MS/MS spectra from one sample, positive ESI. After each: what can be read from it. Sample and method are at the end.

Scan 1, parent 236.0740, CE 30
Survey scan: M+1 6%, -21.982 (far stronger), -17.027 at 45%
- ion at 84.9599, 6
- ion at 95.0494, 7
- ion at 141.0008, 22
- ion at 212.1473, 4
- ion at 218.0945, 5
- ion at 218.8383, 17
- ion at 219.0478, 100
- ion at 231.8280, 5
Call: Diphenylsulfone, O=S(=O)(c1ccccc1)c1ccccc1; C12H10O2S, [M+NH4]+. No standard was run. Class: Benzene and substituted derivatives. Confidence 0.93. Eluted at 653 s.
Annotated peaks: m/z 95.0494 C6H7O+; m/z 141.0008 C6H5O2S+ loss of C6H9N; m/z 219.0478 C12H11O2S+ loss of NH3
Chance of each structure for C12H10O2S [M+NH4]+: Diphenylsulfone, O=S(=O)(c1ccccc1)c1ccccc1 0.93; something else 0.07

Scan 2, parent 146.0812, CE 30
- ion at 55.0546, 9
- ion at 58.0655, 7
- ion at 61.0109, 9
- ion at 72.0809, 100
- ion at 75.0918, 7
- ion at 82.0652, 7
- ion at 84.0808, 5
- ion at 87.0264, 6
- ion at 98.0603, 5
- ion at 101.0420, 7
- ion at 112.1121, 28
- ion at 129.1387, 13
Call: C6H12NO3+; most likely C6H11NO3 as [M+H]+. No structure assigned. Class: Carboxylic acids and derivatives. Confidence 0.95. Eluted at 655 s.
Annotated peaks: m/z 55.0546 C4H7+ loss of C2H5NO3; m/z 58.0655 C3H8N+ loss of C3H4O3; m/z 72.0809 C4H10N+ loss of C2H2O3; m/z 82.0652 C5H8N+ loss of CH2O2 + H2O; m/z 84.0808 C5H10N+ loss of CH2O3; m/z 98.0603 C5H8NO+ loss of CH4O2

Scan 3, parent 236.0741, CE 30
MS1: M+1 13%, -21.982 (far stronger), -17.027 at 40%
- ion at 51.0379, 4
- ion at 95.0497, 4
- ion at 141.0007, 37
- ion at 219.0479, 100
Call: Diphenylsulfone, O=S(=O)(c1ccccc1)c1ccccc1; C12H10O2S, [M+NH4]+. No standard was run. Class: Benzene and substituted derivatives. Confidence 0.95. Eluted at 690 s.
Annotated peaks: m/z 95.0497 C6H7O+; m/z 141.0007 C6H5O2S+ loss of C6H9N; m/z 219.0479 C12H11O2S+ loss of NH3
Chance of each structure for C12H10O2S [M+NH4]+: Diphenylsulfone, O=S(=O)(c1ccccc1)c1ccccc1 0.95; something else 0.05

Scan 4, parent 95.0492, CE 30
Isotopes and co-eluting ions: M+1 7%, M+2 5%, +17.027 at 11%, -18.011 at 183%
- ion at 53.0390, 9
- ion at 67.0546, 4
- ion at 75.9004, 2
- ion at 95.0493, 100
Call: Ion formula C6H7O+; adduct and structure open. Possibly formed in the source. Confidence 1.00. Eluted at 691 s.
Annotated peaks: m/z 53.0390 C4H5+ loss of C2H2O; m/z 67.0546 C5H7+ loss of CO; m/z 95.0493 C6H7O+ (precursor)

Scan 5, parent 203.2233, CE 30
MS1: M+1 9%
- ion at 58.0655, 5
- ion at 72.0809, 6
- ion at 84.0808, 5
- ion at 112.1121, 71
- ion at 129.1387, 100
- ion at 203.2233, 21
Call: Putatively Spermine (C10H26N4, [M+H]+): NCCCNCCCCNCCCN. (Organic nitrogen compounds / Organonitrogen compounds). Eluted at 693 s.
Annotated peaks: m/z 58.0655 C3H8N+; m/z 72.0809 C4H10N+; m/z 84.0808 C5H10N+; m/z 129.1387 C7H17N2+ loss of C3H10N2; m/z 203.2233 C10H27N4+ (precursor)

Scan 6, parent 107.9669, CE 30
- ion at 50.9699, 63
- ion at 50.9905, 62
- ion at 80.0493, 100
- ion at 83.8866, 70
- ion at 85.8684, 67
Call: No confident match or formula. Eluted at 720 s.

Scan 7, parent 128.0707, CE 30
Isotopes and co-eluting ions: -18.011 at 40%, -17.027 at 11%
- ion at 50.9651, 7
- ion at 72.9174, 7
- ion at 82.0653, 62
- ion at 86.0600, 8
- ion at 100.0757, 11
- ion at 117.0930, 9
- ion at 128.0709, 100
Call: Ion formula C6H10NO2+; adduct and structure open. Confidence 1.00. Eluted at 724 s.
Annotated peaks: m/z 82.0653 C5H8N+ loss of CH2O2; m/z 86.0600 C4H8NO+ loss of C2H2O; m/z 100.0757 C5H10NO+ loss of CO; m/z 128.0709 C6H10NO2+ (precursor)

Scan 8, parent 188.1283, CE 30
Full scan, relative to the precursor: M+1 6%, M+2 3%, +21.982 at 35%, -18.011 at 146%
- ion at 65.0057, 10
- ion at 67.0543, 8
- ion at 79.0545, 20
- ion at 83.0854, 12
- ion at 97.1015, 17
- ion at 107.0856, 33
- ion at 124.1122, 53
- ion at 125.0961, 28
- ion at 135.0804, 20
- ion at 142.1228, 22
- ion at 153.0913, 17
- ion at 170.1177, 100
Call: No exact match. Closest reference: Azelaic acid, O=C(O)CCCCCCCC(=O)O ([M+H]+ 189.1121), shifted by -0.9840 (+HN -O). Formula C9H17NO3, [M+H]+. The scaffold is a hypothesis. Eluted at 764 s.
Annotated peaks: m/z 67.0543 C5H7+; m/z 79.0545 C6H7+; m/z 83.0854 C6H11+; m/z 97.1015 C7H13+ loss of C2H5NO3; m/z 107.0856 C8H11+ loss of CH7NO3; m/z 124.1122 C8H14N+ loss of CH2O2 + H2O; m/z 125.0961 C8H13O+ loss of CH5NO2; m/z 135.0804 C9H11O+ loss of 2 H2O + NH3; m/z 142.1228 C8H16NO+ loss of CH2O2; m/z 153.0913 C9H13O2+ loss of H2O + NH3; m/z 170.1177 C9H16NO2+ loss of H2O

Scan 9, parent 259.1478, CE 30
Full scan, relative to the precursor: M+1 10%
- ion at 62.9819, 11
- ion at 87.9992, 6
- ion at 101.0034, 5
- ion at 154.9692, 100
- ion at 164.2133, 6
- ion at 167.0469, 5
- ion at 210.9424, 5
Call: Not annotated. Eluted at 774 s.

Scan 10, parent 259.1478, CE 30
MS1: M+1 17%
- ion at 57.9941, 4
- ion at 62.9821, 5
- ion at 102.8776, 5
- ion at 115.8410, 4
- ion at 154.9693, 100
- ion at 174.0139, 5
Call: Unknown. Eluted at 777 s.

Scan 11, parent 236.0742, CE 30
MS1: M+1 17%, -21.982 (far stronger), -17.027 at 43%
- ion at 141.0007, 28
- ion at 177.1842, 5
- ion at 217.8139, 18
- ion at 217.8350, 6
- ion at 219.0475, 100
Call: Ion formula C12H14NO2S+; adduct and structure open. Confidence 0.92. Eluted at 787 s.
Annotated peaks: m/z 141.0007 C6H5O2S+ loss of C6H9N; m/z 219.0475 C12H11O2S+ loss of NH3

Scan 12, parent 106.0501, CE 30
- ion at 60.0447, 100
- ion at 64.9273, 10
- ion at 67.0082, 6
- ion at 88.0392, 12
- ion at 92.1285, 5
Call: Ion formula C3H8NO3+; adduct and structure open. Class: Carboxylic acids and derivatives. Confidence 1.00. Eluted at 791 s.
Annotated peaks: m/z 60.0447 C2H6NO+ loss of CH2O2; m/z 88.0392 C3H6NO2+ loss of H2O

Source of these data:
Source: Arabidopsis thaliana
Mass spectrometer: Thermo Q Exactive HF hybrid Orbitrap
Material: plant tissue
Method: HILIC amide, positive mode
Data set: Arabidopsis Nit1 knockout metabolomics
